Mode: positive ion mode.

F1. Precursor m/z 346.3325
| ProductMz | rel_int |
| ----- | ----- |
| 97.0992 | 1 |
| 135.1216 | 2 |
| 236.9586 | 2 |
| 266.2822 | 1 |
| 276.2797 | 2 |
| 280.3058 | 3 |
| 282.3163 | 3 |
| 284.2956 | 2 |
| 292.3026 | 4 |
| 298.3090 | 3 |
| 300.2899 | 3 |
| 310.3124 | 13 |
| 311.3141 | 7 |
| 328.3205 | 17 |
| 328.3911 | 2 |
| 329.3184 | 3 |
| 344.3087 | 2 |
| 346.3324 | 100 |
C20H44NO3+; most likely C20H43NO3 as [M+H]+. No structure assigned. Observed at 7.5 min.
Peaks: 346.3324 C20H44NO3+ (precursor) | 328.3205 C20H42NO2+ (H2O lost) | 310.3124 C20H40NO+ (2 H2O lost) | 300.2899 C18H38NO2+ (C2H6O lost) | 292.3026 C20H38N+ (3 H2O lost) | 284.2956 C18H38NO+ (C2H6O2 lost) | 282.3163 C19H40N+ (CH2O2 + H2O lost)

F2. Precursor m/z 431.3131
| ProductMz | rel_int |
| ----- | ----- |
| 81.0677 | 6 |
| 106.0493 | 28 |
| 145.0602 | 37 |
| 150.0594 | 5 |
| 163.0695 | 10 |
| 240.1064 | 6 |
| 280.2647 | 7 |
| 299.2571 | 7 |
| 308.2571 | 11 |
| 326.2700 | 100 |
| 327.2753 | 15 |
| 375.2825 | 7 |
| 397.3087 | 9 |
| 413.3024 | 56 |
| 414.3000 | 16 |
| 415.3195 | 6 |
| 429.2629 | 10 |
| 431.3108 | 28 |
C22H43N2O6+; most likely C22H42N2O6 as [M+H]+. No structure assigned. Likely class: Carboxylic acids and derivatives. Observed at 7.6 min.
Peaks: 431.3108 C22H43N2O6+ (precursor) | 413.3024 C22H41N2O5+ (H2O lost) | 326.2700 C19H36NO3+ | 308.2571 C19H34NO2+ | 299.2571 C18H35O3+ | 280.2647 C18H34NO+ | 145.0602 C5H9N2O3+ | 106.0493 C3H8NO3+
Candidates for C22H42N2O6 [M+H]+, with the chance of each: N-3-hydroxy-13-methyl-hexadecanoyl glycyl-serine, CC(C)CCCCCCCCCCCC(O)CC(=O)NCC(=O)NC(CO)C(=O)O, p=0.46 | CCCCCCCCCCCCCCC(O)CC(=O)NCC(=O)NC(CO)C(=O)O (in silico), p=0.04 | not listed, p=0.50

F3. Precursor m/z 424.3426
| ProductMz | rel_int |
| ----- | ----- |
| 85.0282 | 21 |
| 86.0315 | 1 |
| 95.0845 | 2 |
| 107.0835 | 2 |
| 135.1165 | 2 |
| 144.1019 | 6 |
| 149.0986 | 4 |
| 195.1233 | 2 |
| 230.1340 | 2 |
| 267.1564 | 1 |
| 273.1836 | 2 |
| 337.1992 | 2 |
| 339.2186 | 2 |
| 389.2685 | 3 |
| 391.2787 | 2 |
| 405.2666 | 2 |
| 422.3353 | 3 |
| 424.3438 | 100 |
Composition C25H46NO4+; not identified further. Likely class: Fatty Acyls. Observed at 7.7 min.
Peaks: 424.3438 C25H46NO4+ (precursor) | 144.1019 C7H14NO2+ | 135.1165 C10H15+ | 85.0282 C4H5O2+

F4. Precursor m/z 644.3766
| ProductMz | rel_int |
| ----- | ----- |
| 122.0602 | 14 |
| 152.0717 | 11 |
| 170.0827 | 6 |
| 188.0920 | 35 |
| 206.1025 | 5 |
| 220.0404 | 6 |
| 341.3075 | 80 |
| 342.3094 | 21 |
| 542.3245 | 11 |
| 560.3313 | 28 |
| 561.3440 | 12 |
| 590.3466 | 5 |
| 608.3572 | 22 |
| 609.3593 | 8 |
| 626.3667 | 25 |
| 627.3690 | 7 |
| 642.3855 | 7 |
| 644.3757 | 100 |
C29H59NO12P+; most likely C29H58NO12P as [M+H]+. No structure assigned. Likely class: Glycerophospholipids. Observed at 8.0 min.
Peaks: 644.3757 C29H59NO12P+ (precursor) | 626.3667 C29H57NO11P+ (H2O lost) | 608.3572 C29H55NO10P+ (2 H2O lost) | 590.3466 C29H53NO9P+ (3 H2O lost) | 561.3440 C25H54O11P+ (C4H5NO lost) | 542.3245 C28H49NO7P+ | 341.3075 C21H41O3+ | 206.1025 C8H16NO5+ | 188.0920 C8H14NO4+ | 170.0827 C8H12NO3+ | 152.0717 C8H10NO2+ | 122.0602 C7H8NO+
Candidates for C29H58NO12P [M+H]+, with the chance of each: CCCCCCCCCCCCCCCCCC(=O)OCC(O)COP(=O)(O)OCCNCC1(O)OCC(O)C(O)C1O, p=0.32 | CCCCCCCCCCCCCCCCCC(=O)OC(CO)COP(=O)(O)OCCNCC1(O)OCC(O)C(O)C1O, p=0.17 | not listed, p=0.51

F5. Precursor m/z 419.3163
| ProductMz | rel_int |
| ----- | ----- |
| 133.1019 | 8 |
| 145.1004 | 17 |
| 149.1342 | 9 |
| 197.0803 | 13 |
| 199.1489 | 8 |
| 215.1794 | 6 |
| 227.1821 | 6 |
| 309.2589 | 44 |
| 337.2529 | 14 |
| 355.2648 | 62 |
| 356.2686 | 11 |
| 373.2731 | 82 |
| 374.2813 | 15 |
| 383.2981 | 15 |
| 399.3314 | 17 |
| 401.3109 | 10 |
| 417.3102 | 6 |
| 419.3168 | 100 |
C26H43O4+; most likely C26H42O4 as [M+H]+. No structure assigned. Likely class: Steroids and steroid derivatives. Observed at 8.1 min.
Peaks: 419.3168 C26H43O4+ (precursor) | 383.2981 C26H39O2+ (2 H2O lost) | 374.2813 C24H38O3+• | 373.2731 C24H37O3+ (C2H6O lost) | 355.2648 C24H35O2+ (C2H8O2 lost) | 337.2529 C24H33O+ (C2H10O3 lost) | 309.2589 C23H33+ | 215.1794 C16H23+ | 199.1489 C15H19+ | 197.0803 C10H13O4+ | 149.1342 C11H17+ | 145.1004 C11H13+ | 133.1019 C10H13+
Candidates for C26H42O4 [M+H]+, with the chance of each: CCOC(=O)CCC(C)C1CCC2C3CCC4CC(O)CCC4(C)C3CC(=O)C12C (in silico), p=0.10 | not listed, p=0.90

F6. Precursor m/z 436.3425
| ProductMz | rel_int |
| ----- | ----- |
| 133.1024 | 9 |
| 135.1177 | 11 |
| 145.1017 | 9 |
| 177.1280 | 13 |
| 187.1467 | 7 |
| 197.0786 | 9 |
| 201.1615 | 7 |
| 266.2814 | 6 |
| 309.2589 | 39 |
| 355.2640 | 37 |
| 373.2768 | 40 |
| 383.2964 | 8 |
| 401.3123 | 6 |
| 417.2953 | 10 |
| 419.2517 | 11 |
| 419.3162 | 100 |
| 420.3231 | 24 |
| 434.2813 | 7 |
C26H46NO4+; most likely C26H42O4 as [M+NH4]+. No structure assigned. Likely class: Steroids and steroid derivatives. Observed at 8.1 min.
Peaks: 420.3231 C26H44O4+• | 419.3162 C26H43O4+ (NH3 lost) | 383.2964 C26H39O2+ (2 H2O + NH3 lost) | 373.2768 C24H37O3+ (C2H9NO lost) | 355.2640 C24H35O2+ (C2H11NO2 lost) | 309.2589 C23H33+ | 177.1280 C12H17O+ | 145.1017 C11H13+ | 135.1177 C10H15+ | 133.1024 C10H13+
Candidates for C26H42O4 [M+NH4]+, with the chance of each: CCOC(=O)CCC(C)C1CCC2C3CCC4CC(O)CCC4(C)C3CC(=O)C12C (in silico), p=0.10 | not listed, p=0.90

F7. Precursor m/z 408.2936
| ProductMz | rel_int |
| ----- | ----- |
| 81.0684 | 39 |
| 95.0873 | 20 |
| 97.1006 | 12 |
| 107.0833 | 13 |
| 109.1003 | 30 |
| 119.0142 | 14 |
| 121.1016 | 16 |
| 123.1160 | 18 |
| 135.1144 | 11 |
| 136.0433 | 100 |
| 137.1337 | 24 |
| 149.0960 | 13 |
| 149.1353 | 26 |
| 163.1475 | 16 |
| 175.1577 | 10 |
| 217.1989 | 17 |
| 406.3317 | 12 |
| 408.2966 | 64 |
C24H42NO2S+; most likely C24H41NO2S as [M+H]+. No structure assigned. Likely class: Prenol lipids. Observed at 8.2 min.
Peaks: 408.2966 C24H42NO2S+ (precursor) | 217.1989 C13H29S+ | 163.1475 C12H19+ | 149.0960 C10H13O+ | 137.1337 C10H17+ | 136.0433 C4H10NO2S+ | 123.1160 C9H15+ | 121.1016 C9H13+ | 109.1003 C8H13+ | 97.1006 C7H13+
Candidates for C24H41NO2S [M+H]+, with the chance of each: COC(=O)C(N)CSCC=C(C)CCC=C(C)CCC=C(C)CCC=C(C)C, p=0.33 | COC(=O)C(CS)NCC=C(C)CCC=C(C)CCC=C(C)CCC=C(C)C, p=0.05 | COC(=O)C(N)CSC(C=C(C)CCC=C(C)C)CC=C(C)CCC=C(C)C, p=0.03 | not listed, p=0.59

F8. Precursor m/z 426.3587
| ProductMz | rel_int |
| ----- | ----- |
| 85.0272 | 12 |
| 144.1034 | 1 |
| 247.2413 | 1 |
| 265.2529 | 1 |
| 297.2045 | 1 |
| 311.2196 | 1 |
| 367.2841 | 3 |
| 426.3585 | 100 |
Lipid CAR 18:1 (C25H47NO4, [M+H]+), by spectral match. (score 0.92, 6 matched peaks). Observed at 8.2 min.
Peaks: 426.3585 C25H48NO4+ (precursor) | 367.2841 C22H39O4+ (C3H9N lost) | 265.2529 C18H33O+ | 247.2413 C18H31+ | 144.1034 C7H14NO2+

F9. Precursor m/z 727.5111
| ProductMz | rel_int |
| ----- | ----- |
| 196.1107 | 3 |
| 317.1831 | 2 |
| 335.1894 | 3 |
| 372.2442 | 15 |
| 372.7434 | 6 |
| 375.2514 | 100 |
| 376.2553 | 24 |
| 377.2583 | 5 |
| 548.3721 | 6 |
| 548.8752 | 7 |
Composition C42H72NaO8+; not identified further. Observed at 8.5 min.

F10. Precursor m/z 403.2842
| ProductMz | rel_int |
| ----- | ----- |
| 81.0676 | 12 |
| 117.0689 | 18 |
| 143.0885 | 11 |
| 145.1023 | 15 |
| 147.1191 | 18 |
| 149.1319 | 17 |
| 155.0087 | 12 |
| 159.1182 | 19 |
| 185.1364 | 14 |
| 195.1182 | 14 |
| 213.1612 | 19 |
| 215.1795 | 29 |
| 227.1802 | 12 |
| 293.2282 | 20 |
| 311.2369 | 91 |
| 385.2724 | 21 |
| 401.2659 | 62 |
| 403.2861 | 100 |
Composition C25H39O4+; not identified further. Observed at 9.1 min.
Peaks: 403.2861 C25H39O4+ (precursor) | 385.2724 C25H37O3+ (H2O lost) | 311.2369 C22H31O+ (C3H8O3 lost) | 293.2282 C22H29+ | 227.1802 C17H23+ | 215.1795 C16H23+ | 195.1182 C15H15+ | 159.1182 C12H15+ | 149.1319 C11H17+ | 145.1023 C11H13+
Candidates for C25H38O4 [M+H]+, with the chance of each: CCC(=O)OC1CCC2C3CCC45CC6(O)CC(CC(C6)C4(C)C3CCC12C)O5, p=0.14 | not listed, p=0.86

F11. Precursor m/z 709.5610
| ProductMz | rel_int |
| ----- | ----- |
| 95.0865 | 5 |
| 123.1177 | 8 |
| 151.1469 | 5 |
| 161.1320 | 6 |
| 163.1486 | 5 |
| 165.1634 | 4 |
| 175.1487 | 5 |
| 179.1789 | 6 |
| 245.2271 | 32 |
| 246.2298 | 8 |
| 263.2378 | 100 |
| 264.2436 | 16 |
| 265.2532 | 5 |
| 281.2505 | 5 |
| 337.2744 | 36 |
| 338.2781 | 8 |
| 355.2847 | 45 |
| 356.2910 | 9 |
Composition C42H77O8+; not identified further. Observed at 9.2 min.
Peaks: 355.2847 C21H39O4+ | 337.2744 C21H37O3+ | 281.2505 C18H33O2+ | 265.2532 C18H33O+ | 263.2378 C18H31O+ | 245.2271 C18H29+ | 179.1789 C13H23+ | 175.1487 C13H19+ | 165.1634 C12H21+ | 163.1486 C12H19+ | 161.1320 C12H17+ | 123.1177 C9H15+ | 95.0865 C7H11+

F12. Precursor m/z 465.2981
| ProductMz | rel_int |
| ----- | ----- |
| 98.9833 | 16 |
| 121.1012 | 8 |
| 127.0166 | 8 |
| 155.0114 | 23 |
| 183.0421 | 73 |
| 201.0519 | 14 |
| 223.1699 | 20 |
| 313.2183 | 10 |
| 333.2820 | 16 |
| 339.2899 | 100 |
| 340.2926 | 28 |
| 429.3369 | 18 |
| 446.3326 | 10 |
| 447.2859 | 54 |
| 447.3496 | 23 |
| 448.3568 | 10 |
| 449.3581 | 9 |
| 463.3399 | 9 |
C23H46O7P+; most likely C23H45O7P as [M+H]+. No structure assigned. Likely class: Glycerophospholipids. Observed at 9.2 min.
Peaks: 447.2859 C23H44O6P+ (H2O lost) | 339.2899 C21H39O3+ | 333.2820 C22H37O2+ | 313.2183 C21H29O2+ | 223.1699 C14H23O2+ | 201.0519 C5H14O6P+ | 183.0421 C5H12O5P+ | 155.0114 C3H8O5P+ | 127.0166 C2H8O4P+ | 121.1012 C9H13+ | 98.9833 H4O4P+
Candidates for C23H45O7P [M+H]+, with the chance of each: CCCCCCCCC=CCCCCCCCC(=O)OCC(O)COP(=O)(O)OCC, p=0.50 | CCCCCCCCC=CCCCCCCCC(=O)OCC(O)COP(=O)(OC)OC, p=0.18 | not listed, p=0.32

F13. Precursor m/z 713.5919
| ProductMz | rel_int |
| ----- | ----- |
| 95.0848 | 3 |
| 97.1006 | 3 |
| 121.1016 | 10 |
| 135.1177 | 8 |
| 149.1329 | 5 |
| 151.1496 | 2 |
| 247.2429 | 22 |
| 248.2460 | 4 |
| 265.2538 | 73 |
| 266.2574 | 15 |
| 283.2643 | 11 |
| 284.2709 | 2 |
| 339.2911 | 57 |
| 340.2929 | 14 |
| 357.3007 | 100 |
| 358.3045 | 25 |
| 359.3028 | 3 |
Composition C42H81O8+; not identified further. Likely class: Glycerolipids. Observed at 9.8 min.
Peaks: 357.3007 C21H41O4+ | 339.2911 C21H39O3+ | 283.2643 C18H35O2+ | 265.2538 C18H33O+ | 247.2429 C18H31+ | 149.1329 C11H17+ | 135.1177 C10H15+ | 121.1016 C9H13+

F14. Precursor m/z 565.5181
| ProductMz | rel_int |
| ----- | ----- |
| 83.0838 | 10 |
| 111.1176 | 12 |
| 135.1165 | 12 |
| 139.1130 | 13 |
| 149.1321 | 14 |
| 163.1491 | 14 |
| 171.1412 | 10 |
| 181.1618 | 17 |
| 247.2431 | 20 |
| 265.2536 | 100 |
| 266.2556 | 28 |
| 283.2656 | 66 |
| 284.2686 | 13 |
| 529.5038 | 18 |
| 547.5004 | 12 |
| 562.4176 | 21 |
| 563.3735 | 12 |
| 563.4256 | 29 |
Composition C36H69O4+; not identified further. Likely class: Fatty Acyls. Observed at 10.5 min.
Peaks: 283.2656 C18H35O2+ | 265.2536 C18H33O+ | 247.2431 C18H31+ | 163.1491 C12H19+ | 149.1321 C11H17+ | 139.1130 C9H15O+ | 135.1165 C10H15+ | 111.1176 C8H15+

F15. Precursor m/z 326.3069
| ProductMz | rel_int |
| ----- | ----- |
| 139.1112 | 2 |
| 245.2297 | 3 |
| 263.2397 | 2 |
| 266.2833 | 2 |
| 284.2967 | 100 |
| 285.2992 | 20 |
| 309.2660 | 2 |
Composition C20H40NO2+; not identified further. Observed at 11.7 min.
Peaks: 284.2967 C18H38NO+ (C2H2O lost)

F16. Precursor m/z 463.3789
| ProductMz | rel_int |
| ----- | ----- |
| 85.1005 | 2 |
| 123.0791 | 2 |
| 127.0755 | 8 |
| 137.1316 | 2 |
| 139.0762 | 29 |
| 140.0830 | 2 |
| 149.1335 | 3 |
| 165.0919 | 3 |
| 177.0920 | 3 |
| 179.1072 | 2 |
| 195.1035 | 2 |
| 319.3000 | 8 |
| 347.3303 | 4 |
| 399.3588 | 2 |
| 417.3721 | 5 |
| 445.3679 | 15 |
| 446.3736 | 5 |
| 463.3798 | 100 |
Composition C29H51O4+; not identified further. Observed at 11.8 min.
Peaks: 463.3798 C29H51O4+ (precursor) | 445.3679 C29H49O3+ (H2O lost) | 417.3721 C28H49O2+ (CH2O2 lost) | 347.3303 C24H43O+ | 319.3000 C22H39O+ | 195.1035 C11H15O3+ | 179.1072 C11H15O2+ | 177.0920 C11H13O2+ | 165.0919 C10H13O2+ | 149.1335 C11H17+ | 139.0762 C8H11O2+ | 127.0755 C7H11O2+ | 85.1005 C6H13+

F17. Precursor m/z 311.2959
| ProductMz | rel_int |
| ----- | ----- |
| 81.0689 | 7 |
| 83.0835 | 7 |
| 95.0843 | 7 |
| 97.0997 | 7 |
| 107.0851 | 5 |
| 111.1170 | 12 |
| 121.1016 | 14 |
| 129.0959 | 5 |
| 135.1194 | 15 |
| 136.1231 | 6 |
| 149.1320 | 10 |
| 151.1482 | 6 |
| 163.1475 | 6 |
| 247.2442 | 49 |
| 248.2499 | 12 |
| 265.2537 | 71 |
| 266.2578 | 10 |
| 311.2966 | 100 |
Composition C20H39O2+; not identified further. Likely class: Fatty Acyls. Observed at 12.3 min.
Peaks: 311.2966 C20H39O2+ (precursor) | 265.2537 C18H33O+ (C2H6O lost) | 247.2442 C18H31+ (C2H8O2 lost) | 163.1475 C12H19+ | 151.1482 C11H19+ | 149.1320 C11H17+ | 121.1016 C9H13+ | 111.1170 C8H15+ | 107.0851 C8H11+ | 81.0689 C6H9+

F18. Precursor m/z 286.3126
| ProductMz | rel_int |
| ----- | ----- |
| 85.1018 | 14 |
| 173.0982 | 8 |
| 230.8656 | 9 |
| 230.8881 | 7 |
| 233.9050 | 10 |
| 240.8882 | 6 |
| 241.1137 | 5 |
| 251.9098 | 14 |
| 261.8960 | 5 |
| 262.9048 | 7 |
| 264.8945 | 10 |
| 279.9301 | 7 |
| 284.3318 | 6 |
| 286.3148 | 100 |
No annotation. Observed at 12.5 min.

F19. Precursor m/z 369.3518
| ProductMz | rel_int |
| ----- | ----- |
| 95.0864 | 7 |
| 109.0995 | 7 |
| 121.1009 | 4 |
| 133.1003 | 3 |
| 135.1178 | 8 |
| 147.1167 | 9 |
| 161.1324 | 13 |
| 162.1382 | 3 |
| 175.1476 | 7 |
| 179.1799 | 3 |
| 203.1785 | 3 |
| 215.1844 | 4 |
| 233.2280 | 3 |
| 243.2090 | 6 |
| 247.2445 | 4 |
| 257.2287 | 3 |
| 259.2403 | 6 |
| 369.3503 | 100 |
Composition C27H45+; not identified further. Likely class: Steroids and steroid derivatives. Observed at 13.3 min.
Peaks: 369.3503 C27H45+ (precursor) | 257.2287 C19H29+ | 247.2445 C18H31+ | 233.2280 C17H29+ | 203.1785 C15H23+ | 179.1799 C13H23+ | 175.1476 C13H19+ | 161.1324 C12H17+ | 147.1167 C11H15+ | 135.1178 C10H15+ | 121.1009 C9H13+ | 95.0864 C7H11+

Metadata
Source: Mus musculus
MS platform: maXis
Study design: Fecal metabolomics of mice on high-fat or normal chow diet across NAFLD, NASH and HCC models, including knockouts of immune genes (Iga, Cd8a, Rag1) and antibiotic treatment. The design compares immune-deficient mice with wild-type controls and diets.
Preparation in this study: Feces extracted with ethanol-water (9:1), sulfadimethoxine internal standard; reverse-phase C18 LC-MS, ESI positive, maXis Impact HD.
This injection: genotype: Cd8a knockout; strain: C57Bl/6; time: 11 months; health: NASH, HCC, CD8KO; material: feces; antibiotics: none; method: reverse phase C18, ESI positive, maXis Impact HD; treatment: high-fat diet; extract: ethanol-water (9:1)
Title: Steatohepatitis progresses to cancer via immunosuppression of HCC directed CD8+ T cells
